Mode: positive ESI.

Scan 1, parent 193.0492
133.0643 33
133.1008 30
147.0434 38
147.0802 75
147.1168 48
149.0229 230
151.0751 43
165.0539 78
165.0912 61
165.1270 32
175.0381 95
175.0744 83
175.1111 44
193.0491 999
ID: Composition C10H9O4+; not identified further. Confidence 0.93. Observed at 0.3 min.
Peak formulas, by exact mass: 193.0491 = precursor; 175.0381 = C10H7O3+; 165.0539 = C9H9O3+; 149.0229 = C8H5O3+; 147.0434 = C9H7O2+

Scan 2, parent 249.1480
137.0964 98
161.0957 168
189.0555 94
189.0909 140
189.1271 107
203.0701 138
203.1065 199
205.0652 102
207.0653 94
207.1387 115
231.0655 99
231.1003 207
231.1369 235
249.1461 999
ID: Composition C15H21O3+; not identified further. Confidence 0.99. Observed at 0.4 min.
Peak formulas, by exact mass: 249.1461 = precursor; 231.1369 = C15H19O2+; 203.1065 = C13H15O2+; 189.1271 = C13H17O+; 189.0909 = C12H13O2+; 161.0957 = C11H13O+; 137.0964 = C9H13O+

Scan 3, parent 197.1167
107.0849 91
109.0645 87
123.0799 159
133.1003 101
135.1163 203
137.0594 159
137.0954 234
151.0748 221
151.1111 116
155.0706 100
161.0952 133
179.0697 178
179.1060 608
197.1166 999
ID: Composition C11H17O3+; not identified further. Confidence 1.00. Observed at 0.7 min.
Peak formulas, by exact mass: 197.1166 = precursor; 179.1060 = C11H15O2+; 161.0952 = C11H13O+; 155.0706 = C8H11O3+; 151.1111 = C10H15O+; 151.0748 = C9H11O2+; 137.0954 = C9H13O+; 137.0594 = C8H9O2+; 135.1163 = C10H15+; 133.1003 = C10H13+; 123.0799 = C8H11O+; 109.0645 = C7H9O+; 107.0849 = C8H11+

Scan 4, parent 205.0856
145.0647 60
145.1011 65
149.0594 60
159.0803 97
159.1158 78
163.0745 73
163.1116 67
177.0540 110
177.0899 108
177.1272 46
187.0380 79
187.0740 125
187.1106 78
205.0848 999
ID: Composition C12H13O3+; not identified further. Confidence 0.98. Observed at 0.5 min.
Peak formulas, by exact mass: 205.0848 = precursor; 187.0740 = C12H11O2+; 177.0899 = C11H13O2+; 177.0540 = C10H9O3+; 163.0745 = C10H11O2+; 159.0803 = C11H11O+; 149.0594 = C9H9O2+; 145.0647 = C10H9O+

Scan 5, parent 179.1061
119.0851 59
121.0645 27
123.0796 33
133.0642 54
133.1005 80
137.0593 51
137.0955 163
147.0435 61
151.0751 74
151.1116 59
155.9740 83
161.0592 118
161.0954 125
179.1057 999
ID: Composition C11H15O2+; not identified further. Confidence 1.00. Co-elutes with scan 3, which gives this ion as a fragment: possibly formed in the source. Observed at 0.8 min.
Peak formulas, by exact mass: 179.1057 = precursor; 161.0954 = C11H13O+; 151.1116 = C10H15O+; 151.0751 = C9H11O2+; 137.0955 = C9H13O+; 137.0593 = C8H9O2+; 133.1005 = C10H13+; 133.0642 = C9H9O+; 123.0796 = C8H11O+; 121.0645 = C8H9O+; 119.0851 = C9H11+

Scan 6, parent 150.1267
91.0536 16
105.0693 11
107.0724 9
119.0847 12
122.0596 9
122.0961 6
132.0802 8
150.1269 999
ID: Composition C10H16N+; not identified further. Likely class: Benzene and substituted derivatives. Confidence 1.00. Observed at 0.6 min.
Peak formulas, by exact mass: 150.1269 = precursor; 122.0961 = C8H12N+; 119.0847 = C9H11+; 107.0724 = C7H9N+•; 105.0693 = C8H9+; 91.0536 = C7H7+

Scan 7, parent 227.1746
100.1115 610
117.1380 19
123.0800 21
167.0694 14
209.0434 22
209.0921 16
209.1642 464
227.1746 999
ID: Composition C12H23N2O2+; not identified further. Confidence 1.00. Observed at 0.9 min.
Peak formulas, by exact mass: 227.1746 = precursor; 209.1642 = C12H21N2O+; 100.1115 = C6H14N+

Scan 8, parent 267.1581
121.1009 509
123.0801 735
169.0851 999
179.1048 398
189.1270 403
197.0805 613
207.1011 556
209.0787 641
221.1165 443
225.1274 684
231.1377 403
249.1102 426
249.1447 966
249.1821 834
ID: Composition C15H23O4+; not identified further. Confidence 0.99. Observed at 0.8 min.
Peak formulas, by exact mass: 231.1377 = C15H19O2+; 221.1165 = C13H17O3+; 207.1011 = C12H15O3+; 197.0805 = C10H13O4+; 189.1270 = C13H17O+; 169.0851 = C9H13O3+; 123.0801 = C8H11O+; 121.1009 = C9H13+

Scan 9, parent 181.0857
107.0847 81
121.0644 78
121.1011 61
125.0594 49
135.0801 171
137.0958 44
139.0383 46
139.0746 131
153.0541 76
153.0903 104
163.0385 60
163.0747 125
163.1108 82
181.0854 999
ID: Ion C10H13O3+, likely [M+H]+ of C10H12O3; structure open. Confidence 0.82. Observed at 0.6 min.
Peak formulas, by exact mass: 181.0854 = precursor; 163.0747 = C10H11O2+; 153.0903 = C9H13O2+; 153.0541 = C8H9O3+; 139.0746 = C8H11O2+; 139.0383 = C7H7O3+; 137.0958 = C9H13O+; 135.0801 = C9H11O+; 125.0594 = C7H9O2+; 121.0644 = C8H9O+; 107.0847 = C8H11+

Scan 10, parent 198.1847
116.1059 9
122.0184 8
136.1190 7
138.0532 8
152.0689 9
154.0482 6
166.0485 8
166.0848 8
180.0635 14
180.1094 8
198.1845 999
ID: No confident match or formula. Observed at 0.7 min.

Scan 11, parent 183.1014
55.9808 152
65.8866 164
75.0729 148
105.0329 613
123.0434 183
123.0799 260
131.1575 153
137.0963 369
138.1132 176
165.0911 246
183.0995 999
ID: Composition C10H15O3+; not identified further. Confidence 0.95. Observed at 0.6 min.
Peak formulas, by exact mass: 183.0995 = precursor; 165.0911 = C10H13O2+; 137.0963 = C9H13O+; 123.0799 = C8H11O+; 123.0434 = C7H7O2+; 105.0329 = C7H5O+

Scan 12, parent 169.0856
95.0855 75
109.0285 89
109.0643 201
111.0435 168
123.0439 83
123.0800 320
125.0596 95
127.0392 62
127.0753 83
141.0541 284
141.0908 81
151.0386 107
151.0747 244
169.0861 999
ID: Ion C9H13O3+, likely [M+H]+ of C9H12O3; structure open. Confidence 0.81. Observed at 0.3 min.
Peak formulas, by exact mass: 169.0861 = precursor; 151.0747 = C9H11O2+; 141.0908 = C8H13O2+; 141.0541 = C7H9O3+; 127.0753 = C7H11O2+; 127.0392 = C6H7O3+; 125.0596 = C7H9O2+; 123.0800 = C8H11O+; 123.0439 = C7H7O2+; 111.0435 = C6H7O2+; 109.0643 = C7H9O+; 109.0285 = C6H5O2+; 95.0855 = C7H11+
Candidates for C9H12O3 [M+H]+, with the chance of each: 3-methyl-2-(3-oxobutyl)-2H-furan-5-one, CC(=O)CCC1OC(=O)C=C1C (0.13); 3,5-dimethyl-5-(2-oxopropyl)furan-2-one, CC(=O)CC1(C)C=C(C)C(=O)O1 (0.04); 8-oxaspiro[4.5]decane-7,9-dione, O=C1CC2(CCCC2)CC(=O)O1 (0.03); other (0.80)

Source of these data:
Source given for the study: environmental samples
Mass spectrometer: LTQ Orbitrap Elite
Material: sea spray aerosol on filter
Study: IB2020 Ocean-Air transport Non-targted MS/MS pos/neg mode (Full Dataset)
